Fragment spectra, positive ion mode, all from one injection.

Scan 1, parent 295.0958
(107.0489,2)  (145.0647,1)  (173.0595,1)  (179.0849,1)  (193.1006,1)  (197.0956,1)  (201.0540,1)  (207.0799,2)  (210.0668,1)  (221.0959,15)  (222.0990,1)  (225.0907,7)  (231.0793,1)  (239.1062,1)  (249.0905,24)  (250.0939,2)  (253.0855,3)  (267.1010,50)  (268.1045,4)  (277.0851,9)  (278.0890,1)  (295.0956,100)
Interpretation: Ion formula C18H15O4+; adduct and structure open. Estimated probability 1.00. Elutes at 3.4 min.
Peak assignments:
m/z 107.0489 C7H7O+
m/z 207.0799 C15H11O+ (C3H4O3 lost)
m/z 221.0959 C16H13O+ (C2H2O3 lost)
m/z 225.0907 C15H13O2+ (C3H2O2 lost)
m/z 249.0905 C17H13O2+ (CH2O2 lost)
m/z 253.0855 C16H13O3+ (C2H2O lost)
m/z 267.1010 C17H15O3+ (CO lost)
m/z 277.0851 C18H13O3+ (H2O lost)
m/z 295.0956 precursor

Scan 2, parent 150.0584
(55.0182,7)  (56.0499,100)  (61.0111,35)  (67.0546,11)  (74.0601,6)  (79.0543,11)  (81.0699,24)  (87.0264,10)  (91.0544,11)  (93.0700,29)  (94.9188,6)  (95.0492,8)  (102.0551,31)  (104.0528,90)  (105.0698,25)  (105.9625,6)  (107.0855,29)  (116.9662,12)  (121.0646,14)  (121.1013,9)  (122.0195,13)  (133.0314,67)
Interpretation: C5H11NO2S, seen as [M+H]+; assigned to Methionine, CSCCC(N)C(=O)O. Likely class: Carboxylic acids and derivatives. Estimated probability 0.98. Elutes at 3.6 min.
Structure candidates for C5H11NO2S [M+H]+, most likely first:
Methionine, CSCCC(N)C(=O)O, p=98%
none of these, p=2%
Peak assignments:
m/z 55.0182 C3H3O+ (C2H9NOS lost)
m/z 56.0499 C3H6N+ (C2H6O2S lost)
m/z 61.0111 C2H5S+ (C3H7NO2 lost)
m/z 67.0546 C5H7+ (H5NO2S lost)
m/z 74.0601 C3H8NO+ (C2H4OS lost)
m/z 87.0264 C4H7S+ (CH5NO2 lost)
m/z 102.0551 C4H8NO2+ (CH4S lost)
m/z 104.0528 C4H10NS+ (CH2O2 lost)
m/z 133.0314 C5H9O2S+ (NH3 lost)

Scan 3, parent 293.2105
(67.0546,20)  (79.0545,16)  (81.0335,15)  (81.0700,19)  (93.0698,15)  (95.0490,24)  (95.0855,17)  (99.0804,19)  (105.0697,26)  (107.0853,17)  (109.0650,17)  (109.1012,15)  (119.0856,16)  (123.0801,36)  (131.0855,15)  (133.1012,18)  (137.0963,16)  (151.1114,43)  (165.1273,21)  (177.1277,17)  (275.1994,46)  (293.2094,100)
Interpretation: Ion formula C18H29O3+; adduct and structure open. Likely class: Fatty Acyls. Estimated probability 1.00. Elutes at 3.6 min.
Peak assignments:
m/z 67.0546 C5H7+
m/z 79.0545 C6H7+
m/z 81.0335 C5H5O+
m/z 81.0700 C6H9+
m/z 93.0698 C7H9+
m/z 95.0490 C6H7O+
m/z 95.0855 C7H11+
m/z 99.0804 C6H11O+
m/z 105.0697 C8H9+
m/z 107.0853 C8H11+
m/z 109.0650 C7H9O+
m/z 109.1012 C8H13+
m/z 119.0856 C9H11+
m/z 123.0801 C8H11O+
m/z 131.0855 C10H11+
m/z 133.1012 C10H13+
m/z 137.0963 C9H13O+
m/z 151.1114 C10H15O+
m/z 165.1273 C11H17O+
m/z 177.1277 C12H17O+
m/z 275.1994 C18H27O2+ (H2O lost)
m/z 293.2094 precursor

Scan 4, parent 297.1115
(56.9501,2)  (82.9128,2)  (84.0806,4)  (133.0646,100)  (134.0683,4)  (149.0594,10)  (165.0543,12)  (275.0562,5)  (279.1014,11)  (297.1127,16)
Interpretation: Ion formula C18H17O4+; adduct and structure open. Estimated probability 1.00. Elutes at 3.6 min.
Peak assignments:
m/z 133.0646 C9H9O+
m/z 149.0594 C9H9O2+
m/z 165.0543 C9H9O3+
m/z 279.1014 C18H15O3+ (H2O lost)
m/z 297.1127 precursor

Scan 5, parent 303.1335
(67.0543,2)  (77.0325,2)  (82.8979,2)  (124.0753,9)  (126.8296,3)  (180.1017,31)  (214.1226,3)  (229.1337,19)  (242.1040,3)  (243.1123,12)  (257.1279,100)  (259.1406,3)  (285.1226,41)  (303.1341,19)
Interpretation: C16H19N2O4+; most likely C16H18N2O4 as [M+H]+. No structure assigned. Estimated probability 0.92. Elutes at 3.6 min.
Structure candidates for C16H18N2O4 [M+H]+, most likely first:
C=CC1=C(C)C(=CC2=C(C)C(CCC(=O)O)C(=O)N2)NC1=O, p=17%
none of these, p=83%
Peak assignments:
m/z 124.0753 C7H10NO+
m/z 180.1017 C10H14NO2+
m/z 229.1337 C14H17N2O+ (C2H2O3 lost)
m/z 243.1123 C14H15N2O2+ (C2H4O2 lost)
m/z 257.1279 C15H17N2O2+ (CH2O2 lost)
m/z 285.1226 C16H17N2O3+ (H2O lost)
m/z 303.1341 precursor

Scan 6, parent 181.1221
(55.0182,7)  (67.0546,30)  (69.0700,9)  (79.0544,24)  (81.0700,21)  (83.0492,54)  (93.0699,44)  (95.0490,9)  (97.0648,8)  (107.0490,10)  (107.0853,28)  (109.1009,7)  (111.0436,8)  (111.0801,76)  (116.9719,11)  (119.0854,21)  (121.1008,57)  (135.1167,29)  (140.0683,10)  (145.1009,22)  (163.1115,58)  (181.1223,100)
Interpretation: Ion formula C11H17O2+; adduct and structure open. Estimated probability 1.00. Elutes at 3.5 min.
Peak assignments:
m/z 55.0182 C3H3O+
m/z 67.0546 C5H7+
m/z 69.0700 C5H9+
m/z 79.0544 C6H7+
m/z 81.0700 C6H9+
m/z 83.0492 C5H7O+ (C6H10O lost)
m/z 93.0699 C7H9+ (C4H8O2 lost)
m/z 95.0490 C6H7O+ (C5H10O lost)
m/z 97.0648 C6H9O+ (C5H8O lost)
m/z 107.0490 C7H7O+ (C4H10O lost)
m/z 107.0853 C8H11+ (C3H6O2 lost)
m/z 109.1009 C8H13+ (C3H4O2 lost)
m/z 111.0436 C6H7O2+ (C5H10 lost)
m/z 111.0801 C7H11O+ (C4H6O lost)
m/z 119.0854 C9H11+ (C2H6O2 lost)
m/z 121.1008 C9H13+ (C2H4O2 lost)
m/z 135.1167 C10H15+ (CH2O2 lost)
m/z 145.1009 C11H13+ (2 H2O lost)
m/z 163.1115 C11H15O+ (H2O lost)
m/z 181.1223 precursor

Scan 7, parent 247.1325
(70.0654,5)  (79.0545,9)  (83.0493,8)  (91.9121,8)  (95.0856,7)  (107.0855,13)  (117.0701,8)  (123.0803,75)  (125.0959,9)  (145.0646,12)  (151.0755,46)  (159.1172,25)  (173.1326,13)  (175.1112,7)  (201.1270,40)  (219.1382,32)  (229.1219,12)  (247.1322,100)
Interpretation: Ion formula C15H19O3+; adduct and structure open. Estimated probability 1.00. Elutes at 3.4 min.
Peak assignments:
m/z 79.0545 C6H7+
m/z 83.0493 C5H7O+
m/z 95.0856 C7H11+
m/z 107.0855 C8H11+
m/z 117.0701 C9H9+
m/z 123.0803 C8H11O+
m/z 125.0959 C8H13O+
m/z 145.0646 C10H9O+
m/z 151.0755 C9H11O2+ (C6H8O lost)
m/z 159.1172 C12H15+ (C3H4O3 lost)
m/z 173.1326 C13H17+ (C2H2O3 lost)
m/z 175.1112 C12H15O+ (C3H4O2 lost)
m/z 201.1270 C14H17O+ (CH2O2 lost)
m/z 219.1382 C14H19O2+ (CO lost)
m/z 229.1219 C15H17O2+ (H2O lost)
m/z 247.1322 precursor

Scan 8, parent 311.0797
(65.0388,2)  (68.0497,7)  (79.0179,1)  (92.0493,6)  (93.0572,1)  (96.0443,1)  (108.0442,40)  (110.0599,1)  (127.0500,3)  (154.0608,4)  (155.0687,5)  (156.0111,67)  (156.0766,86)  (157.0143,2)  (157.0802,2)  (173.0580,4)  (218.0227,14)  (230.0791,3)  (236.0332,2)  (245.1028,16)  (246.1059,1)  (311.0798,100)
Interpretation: Level 2: Sulfadimethoxine | C12H14N4O4S | [M+H]+ | COc1cc(NS(=O)(=O)c2ccc(N)cc2)nc(OC)n1 Could also be Sulfadoxine (COc1ncnc(NS(=O)(=O)c2ccc(N)cc2)c1OC). (Benzene and substituted derivatives). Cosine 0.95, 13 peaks. Elutes at 3.6 min.
Peak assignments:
m/z 65.0388 C5H5+
m/z 92.0493 C6H6N+
m/z 108.0442 C6H6NO+
m/z 110.0599 C6H8NO+
m/z 127.0500 C5H7N2O2+
m/z 154.0608 C6H8N3O2+
m/z 156.0111 C6H6NO2S+
m/z 156.0766 C6H10N3O2+
m/z 218.0227 C6H8N3O4S+ (C6H7N lost)
m/z 245.1028 C12H13N4O2+ (H2O2S lost)
m/z 311.0798 precursor

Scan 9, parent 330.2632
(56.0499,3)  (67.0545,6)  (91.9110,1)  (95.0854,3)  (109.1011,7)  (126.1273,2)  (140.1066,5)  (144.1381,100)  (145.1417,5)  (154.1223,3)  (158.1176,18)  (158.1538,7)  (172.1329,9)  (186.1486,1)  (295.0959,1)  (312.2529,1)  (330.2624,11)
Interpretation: Ion formula C18H36NO4+; adduct and structure open. Estimated probability 0.98. Elutes at 3.4 min.
Peak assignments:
m/z 67.0545 C5H7+
m/z 109.1011 C8H13+
m/z 140.1066 C8H14NO+
m/z 144.1381 C8H18NO+
m/z 158.1176 C8H16NO2+
m/z 158.1538 C9H20NO+
m/z 172.1329 C9H18NO2+
m/z 330.2624 precursor

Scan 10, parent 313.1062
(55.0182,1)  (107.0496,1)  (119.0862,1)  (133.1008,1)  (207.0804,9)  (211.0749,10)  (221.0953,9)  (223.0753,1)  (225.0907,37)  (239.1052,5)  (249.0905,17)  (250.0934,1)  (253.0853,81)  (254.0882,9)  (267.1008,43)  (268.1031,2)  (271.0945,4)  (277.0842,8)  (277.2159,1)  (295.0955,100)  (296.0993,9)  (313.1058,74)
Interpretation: C18H17O5+; most likely C18H16O5 as [M+H]+. No structure assigned. Estimated probability 0.90. Elutes at 3.4 min.
Peak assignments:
m/z 207.0804 C15H11O+
m/z 211.0749 C14H11O2+
m/z 221.0953 C16H13O+ (C2H4O4 lost)
m/z 225.0907 C15H13O2+ (C3H4O3 lost)
m/z 249.0905 C17H13O2+ (CH2O2 + H2O lost)
m/z 253.0853 C16H13O3+ (C2H4O2 lost)
m/z 267.1008 C17H15O3+ (CH2O2 lost)
m/z 295.0955 C18H15O4+ (H2O lost)
m/z 313.1058 precursor

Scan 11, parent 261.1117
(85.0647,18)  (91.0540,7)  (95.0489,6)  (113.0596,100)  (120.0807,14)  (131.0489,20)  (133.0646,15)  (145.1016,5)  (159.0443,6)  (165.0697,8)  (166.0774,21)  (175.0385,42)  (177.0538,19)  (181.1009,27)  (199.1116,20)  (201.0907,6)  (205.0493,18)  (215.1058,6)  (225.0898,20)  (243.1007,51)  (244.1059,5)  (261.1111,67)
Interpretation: Level 4: C15H17O4+. Elutes at 3.5 min.
Peak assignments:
m/z 85.0647 C5H9O+
m/z 91.0540 C7H7+
m/z 95.0489 C6H7O+
m/z 113.0596 C6H9O2+
m/z 131.0489 C9H7O+
m/z 133.0646 C9H9O+
m/z 145.1016 C11H13+
m/z 159.0443 C10H7O2+
m/z 165.0697 C13H9+ (C2H8O4 lost)
m/z 166.0774 C13H10+•
m/z 175.0385 C10H7O3+ (C5H10O lost)
m/z 177.0538 C10H9O3+ (C5H8O lost)
m/z 181.1009 C14H13+ (CH4O4 lost)
m/z 199.1116 C14H15O+ (CH2O3 lost)
m/z 201.0907 C13H13O2+ (C2H4O2 lost)
m/z 205.0493 C11H9O4+ (C4H8 lost)
m/z 215.1058 C14H15O2+ (CH2O2 lost)
m/z 225.0898 C15H13O2+ (2 H2O lost)
m/z 243.1007 C15H15O3+ (H2O lost)
m/z 261.1111 precursor

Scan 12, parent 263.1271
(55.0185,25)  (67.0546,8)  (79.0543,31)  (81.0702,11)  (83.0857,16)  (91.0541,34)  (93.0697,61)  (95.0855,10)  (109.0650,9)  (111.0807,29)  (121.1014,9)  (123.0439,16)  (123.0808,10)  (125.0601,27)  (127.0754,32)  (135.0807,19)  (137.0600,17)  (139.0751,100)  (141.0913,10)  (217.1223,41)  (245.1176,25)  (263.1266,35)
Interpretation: Ion formula C15H19O4+; adduct and structure open. Estimated probability 1.00. Elutes at 3.4 min.
Peak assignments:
m/z 55.0185 C3H3O+
m/z 67.0546 C5H7+
m/z 79.0543 C6H7+
m/z 81.0702 C6H9+
m/z 83.0857 C6H11+
m/z 91.0541 C7H7+
m/z 93.0697 C7H9+
m/z 95.0855 C7H11+
m/z 109.0650 C7H9O+
m/z 111.0807 C7H11O+
m/z 121.1014 C9H13+
m/z 123.0439 C7H7O2+
m/z 123.0808 C8H11O+
m/z 125.0601 C7H9O2+
m/z 127.0754 C7H11O2+
m/z 135.0807 C9H11O+
m/z 137.0600 C8H9O2+
m/z 139.0751 C8H11O2+
m/z 141.0913 C8H13O2+
m/z 217.1223 C14H17O2+ (CH2O2 lost)
m/z 245.1176 C15H17O3+ (H2O lost)
m/z 263.1266 precursor

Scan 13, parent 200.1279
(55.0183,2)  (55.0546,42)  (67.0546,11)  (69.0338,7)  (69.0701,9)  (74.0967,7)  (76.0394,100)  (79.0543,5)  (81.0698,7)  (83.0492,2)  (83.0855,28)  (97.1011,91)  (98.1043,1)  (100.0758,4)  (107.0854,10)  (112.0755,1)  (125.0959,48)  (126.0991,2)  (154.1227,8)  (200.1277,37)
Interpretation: Ion formula C10H18NO3+; adduct and structure open. Likely class: Carboxylic acids and derivatives. Estimated probability 1.00. Elutes at 3.5 min.
Peak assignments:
m/z 55.0546 C4H7+
m/z 67.0546 C5H7+
m/z 69.0338 C4H5O+
m/z 69.0701 C5H9+
m/z 74.0967 C4H12N+
m/z 76.0394 C2H6NO2+
m/z 79.0543 C6H7+
m/z 81.0698 C6H9+
m/z 83.0855 C6H11+
m/z 97.1011 C7H13+
m/z 107.0854 C8H11+ (C2H7NO3 lost)
m/z 125.0959 C8H13O+ (C2H5NO2 lost)
m/z 154.1227 C9H16NO+ (CH2O2 lost)
m/z 200.1277 precursor

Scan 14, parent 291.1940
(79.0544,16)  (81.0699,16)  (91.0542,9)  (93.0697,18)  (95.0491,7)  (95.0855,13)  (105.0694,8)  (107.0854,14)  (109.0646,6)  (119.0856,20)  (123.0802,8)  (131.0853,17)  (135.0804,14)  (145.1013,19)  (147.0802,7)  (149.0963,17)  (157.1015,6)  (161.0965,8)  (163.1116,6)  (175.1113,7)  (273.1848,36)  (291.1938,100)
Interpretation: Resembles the [M+H]+ spectrum of FA 18:4;O (m/z 293.2111); the precursor differs by -H2. That gives C18H26O3 ([M+H]+). Most simply two fewer hydrogens (one more ring or double bond), position undetermined. Treat the relationship as a lead only. Elutes at 3.7 min.
Peak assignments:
m/z 79.0544 C6H7+
m/z 81.0699 C6H9+
m/z 91.0542 C7H7+
m/z 93.0697 C7H9+
m/z 95.0491 C6H7O+
m/z 95.0855 C7H11+
m/z 105.0694 C8H9+
m/z 107.0854 C8H11+
m/z 109.0646 C7H9O+
m/z 119.0856 C9H11+
m/z 123.0802 C8H11O+
m/z 131.0853 C10H11+
m/z 135.0804 C9H11O+
m/z 145.1013 C11H13+
m/z 147.0802 C10H11O+
m/z 149.0963 C10H13O+
m/z 157.1015 C12H13+
m/z 161.0965 C11H13O+
m/z 163.1116 C11H15O+
m/z 175.1113 C12H15O+
m/z 273.1848 C18H25O2+ (H2O lost)
m/z 291.1938 precursor

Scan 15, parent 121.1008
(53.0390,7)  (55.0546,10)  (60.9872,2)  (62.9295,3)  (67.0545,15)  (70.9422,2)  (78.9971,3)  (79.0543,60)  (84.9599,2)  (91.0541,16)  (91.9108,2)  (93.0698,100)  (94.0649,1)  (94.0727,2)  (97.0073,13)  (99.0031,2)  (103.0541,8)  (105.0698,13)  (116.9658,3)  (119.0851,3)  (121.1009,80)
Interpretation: Ion formula C9H13+; adduct and structure open. Estimated probability 1.00. Elutes at 3.7 min.
Peak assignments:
m/z 53.0390 C4H5+ (C5H8 lost)
m/z 55.0546 C4H7+ (C5H6 lost)
m/z 67.0545 C5H7+ (C4H6 lost)
m/z 79.0543 C6H7+ (C3H6 lost)
m/z 91.0541 C7H7+ (C2H6 lost)
m/z 93.0698 C7H9+ (C2H4 lost)
m/z 105.0698 C8H9+ (CH4 lost)
m/z 121.1009 precursor

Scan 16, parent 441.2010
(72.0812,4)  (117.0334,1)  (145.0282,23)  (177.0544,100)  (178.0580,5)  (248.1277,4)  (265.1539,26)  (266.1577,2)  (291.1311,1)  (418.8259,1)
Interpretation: C24H28N2O6, seen as [M+H]+. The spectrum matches Diferuloyl putrescine, COc1cc(C=CC(=O)NCCCCNC(=O)C=Cc2ccc(O)c(OC)c2)ccc1O (MSI level 2). A positional isomer or stereoisomer could give the same spectrum. Belongs to Benzenoids / Phenols. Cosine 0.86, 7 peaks. Elutes at 3.7 min.
Peak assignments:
m/z 117.0334 C8H5O+
m/z 145.0282 C9H5O2+
m/z 177.0544 C10H9O3+ feruloyl acylium
m/z 248.1277 C14H18NO3+ (*CCCCNC(=O)C=Cc1ccc(O)c(OC)c1)
m/z 265.1539 C14H21N2O3+ (*NCCCCNC(=O)C=Cc1ccc(O)c(OC)c1)

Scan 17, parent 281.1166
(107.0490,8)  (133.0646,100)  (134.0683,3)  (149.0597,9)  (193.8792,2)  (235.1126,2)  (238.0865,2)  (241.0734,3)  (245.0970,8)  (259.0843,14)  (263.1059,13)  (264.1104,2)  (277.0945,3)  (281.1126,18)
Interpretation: Ion formula C18H17O3+; adduct and structure open. Likely class: Furanoid lignans. Estimated probability 0.98. Elutes at 3.6 min.
Structure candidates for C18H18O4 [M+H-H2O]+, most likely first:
Enterolactone, O=C1OCC(Cc2cccc(O)c2)C1Cc1cccc(O)c1, p=30%
none of these, p=70%
Peak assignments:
m/z 107.0490 C7H7O+
m/z 133.0646 C9H9O+
m/z 149.0597 C9H9O2+
m/z 263.1059 C18H15O2+ (H2O lost)

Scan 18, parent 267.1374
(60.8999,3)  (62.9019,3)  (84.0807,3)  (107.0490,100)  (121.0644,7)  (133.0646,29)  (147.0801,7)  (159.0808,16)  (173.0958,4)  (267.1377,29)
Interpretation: Ion formula C18H19O2+; adduct and structure open. Estimated probability 1.00. Elutes at 3.7 min.
Peak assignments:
m/z 107.0490 C7H7O+
m/z 121.0644 C8H9O+
m/z 133.0646 C9H9O+
m/z 147.0801 C10H11O+
m/z 159.0808 C11H11O+
m/z 173.0958 C12H13O+ (C6H6O lost)
m/z 267.1377 precursor

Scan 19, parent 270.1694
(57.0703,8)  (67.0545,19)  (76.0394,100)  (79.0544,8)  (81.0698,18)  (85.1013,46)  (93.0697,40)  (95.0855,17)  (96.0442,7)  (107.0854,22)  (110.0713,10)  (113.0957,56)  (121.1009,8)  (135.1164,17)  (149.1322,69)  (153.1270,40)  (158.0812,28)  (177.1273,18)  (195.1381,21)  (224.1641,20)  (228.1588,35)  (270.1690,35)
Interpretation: Ion formula C14H24NO4+; adduct and structure open. Likely class: Carboxylic acids and derivatives. Estimated probability 1.00. Elutes at 3.8 min.
Peak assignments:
m/z 57.0703 C4H9+
m/z 67.0545 C5H7+
m/z 76.0394 C2H6NO2+
m/z 79.0544 C6H7+
m/z 81.0698 C6H9+
m/z 85.1013 C6H13+
m/z 93.0697 C7H9+
m/z 95.0855 C7H11+
m/z 96.0442 C5H6NO+
m/z 107.0854 C8H11+
m/z 113.0957 C7H13O+
m/z 121.1009 C9H13+
m/z 135.1164 C10H15+
m/z 149.1322 C11H17+
m/z 153.1270 C10H17O+
m/z 158.0812 C7H12NO3+
m/z 177.1273 C12H17O+ (C2H7NO3 lost)
m/z 195.1381 C12H19O2+ (C2H5NO2 lost)
m/z 224.1641 C13H22NO2+ (CH2O2 lost)
m/z 228.1588 C12H22NO3+ (C2H2O lost)
m/z 270.1690 precursor

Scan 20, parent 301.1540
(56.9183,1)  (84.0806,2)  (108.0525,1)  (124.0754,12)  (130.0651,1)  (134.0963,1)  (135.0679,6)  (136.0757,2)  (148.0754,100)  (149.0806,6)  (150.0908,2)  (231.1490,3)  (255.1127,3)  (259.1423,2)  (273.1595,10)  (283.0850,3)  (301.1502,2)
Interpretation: Ion formula C17H21N2O3+; adduct and structure open. Estimated probability 1.00. Elutes at 3.5 min.
Peak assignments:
m/z 124.0754 C7H10NO+
m/z 148.0754 C9H10NO+
m/z 273.1595 C16H21N2O2+ (CO lost)

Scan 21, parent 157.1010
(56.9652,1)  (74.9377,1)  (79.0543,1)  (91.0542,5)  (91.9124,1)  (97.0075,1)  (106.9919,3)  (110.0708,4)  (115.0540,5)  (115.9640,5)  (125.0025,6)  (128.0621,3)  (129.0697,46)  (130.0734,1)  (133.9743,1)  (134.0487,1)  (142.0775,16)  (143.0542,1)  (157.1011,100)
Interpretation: Ion formula C12H13+; adduct and structure open. Estimated probability 1.00. Elutes at 3.4 min.
Peak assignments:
m/z 91.0542 C7H7+ (C5H6 lost)
m/z 115.0540 C9H7+ (C3H6 lost)
m/z 129.0697 C10H9+ (C2H4 lost)
m/z 142.0775 C11H10+•
m/z 157.1011 precursor

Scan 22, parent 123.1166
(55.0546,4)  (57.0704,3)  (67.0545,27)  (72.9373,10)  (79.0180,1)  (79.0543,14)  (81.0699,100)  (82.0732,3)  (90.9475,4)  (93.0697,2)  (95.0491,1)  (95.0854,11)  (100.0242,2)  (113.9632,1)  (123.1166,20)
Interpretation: Ion formula C9H15+; adduct and structure open. Estimated probability 1.00. Elutes at 3.4 min.
Peak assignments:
m/z 67.0545 C5H7+ (C4H8 lost)
m/z 79.0543 C6H7+ (C3H8 lost)
m/z 81.0699 C6H9+ (C3H6 lost)
m/z 95.0854 C7H11+ (C2H4 lost)
m/z 123.1166 precursor

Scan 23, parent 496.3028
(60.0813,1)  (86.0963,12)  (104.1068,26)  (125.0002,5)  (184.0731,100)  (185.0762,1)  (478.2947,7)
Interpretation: [M+H]+ of PC 15:0, C23H46NO8P. Estimated probability 0.95. Elutes at 3.8 min.
Peak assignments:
m/z 86.0963 C5H12N+
m/z 104.1068 C5H14NO+
m/z 125.0002 C2H6O4P+
m/z 184.0731 C5H15NO4P+

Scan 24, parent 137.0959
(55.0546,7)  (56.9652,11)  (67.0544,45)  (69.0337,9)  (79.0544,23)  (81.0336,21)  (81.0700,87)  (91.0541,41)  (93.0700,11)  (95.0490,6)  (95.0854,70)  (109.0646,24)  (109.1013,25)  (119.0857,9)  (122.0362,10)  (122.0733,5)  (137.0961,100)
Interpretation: Ion formula C9H13O+; adduct and structure open. Estimated probability 1.00. Elutes at 3.4 min.
Peak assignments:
m/z 55.0546 C4H7+ (C5H6O lost)
m/z 67.0544 C5H7+ (C4H6O lost)
m/z 69.0337 C4H5O+ (C5H8 lost)
m/z 79.0544 C6H7+ (C3H6O lost)
m/z 81.0336 C5H5O+ (C4H8 lost)
m/z 81.0700 C6H9+ (C3H4O lost)
m/z 91.0541 C7H7+ (C2H6O lost)
m/z 93.0700 C7H9+ (C2H4O lost)
m/z 95.0490 C6H7O+ (C3H6 lost)
m/z 95.0854 C7H11+ (C2H2O lost)
m/z 109.0646 C7H9O+ (C2H4 lost)
m/z 109.1013 C8H13+ (CO lost)
m/z 119.0857 C9H11+ (H2O lost)
m/z 137.0961 precursor

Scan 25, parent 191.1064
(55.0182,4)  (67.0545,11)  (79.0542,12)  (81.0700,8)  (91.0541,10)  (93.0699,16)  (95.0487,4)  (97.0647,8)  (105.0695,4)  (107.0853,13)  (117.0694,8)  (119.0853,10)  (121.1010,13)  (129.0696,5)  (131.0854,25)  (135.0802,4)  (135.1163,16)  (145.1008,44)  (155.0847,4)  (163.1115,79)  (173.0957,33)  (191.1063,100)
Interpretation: Ion formula C12H15O2+; adduct and structure open. Estimated probability 1.00. Elutes at 3.5 min.
Structure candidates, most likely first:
CCC=Cc1oc(O)c2c1CCC=C2 as [M+H]+, p=9%
O=C1CC2CCC(=O)C2CC=CCCO1 as [M+H-H2O]+, p=5%
O=C(O)CCCCCCC1=CC=CC1=O as [M+H-H2O]+ (in silico), p=4%
none of these, p=82%
Peak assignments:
m/z 55.0182 C3H3O+
m/z 67.0545 C5H7+
m/z 79.0542 C6H7+
m/z 81.0700 C6H9+
m/z 91.0541 C7H7+
m/z 93.0699 C7H9+ (C5H6O2 lost)
m/z 95.0487 C6H7O+ (C6H8O lost)
m/z 97.0647 C6H9O+ (C6H6O lost)
m/z 105.0695 C8H9+ (C4H6O2 lost)
m/z 107.0853 C8H11+ (C4H4O2 lost)
m/z 117.0694 C9H9+ (C3H6O2 lost)
m/z 119.0853 C9H11+ (C3H4O2 lost)
m/z 121.1010 C9H13+ (C3H2O2 lost)
m/z 129.0696 C10H9+ (C2H6O2 lost)
m/z 131.0854 C10H11+ (C2H4O2 lost)
m/z 135.0802 C9H11O+ (C3H4O lost)
m/z 135.1163 C10H15+ (C2O2 lost)
m/z 145.1008 C11H13+ (CH2O2 lost)
m/z 155.0847 C12H11+ (2 H2O lost)
m/z 163.1115 C11H15O+ (CO lost)
m/z 173.0957 C12H13O+ (H2O lost)
m/z 191.1063 precursor

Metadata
Species: Mus musculus
Mass spectrometer: Q Exactive
Study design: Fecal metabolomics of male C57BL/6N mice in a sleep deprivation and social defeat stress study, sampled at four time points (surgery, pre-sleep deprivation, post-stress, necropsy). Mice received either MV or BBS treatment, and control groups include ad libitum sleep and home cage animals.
Run details: strain: C57BL/6N; latitude and longitude as deposited: 42.06 N, 87.67 W; sleep: ad libitum; time: pre sleep deprivation; treatment: MV; method: C18 reverse phase, positive mode, Q Exactive; extract: methanol-water (1:1); material: stool
Dataset: ONR Primary - Stool
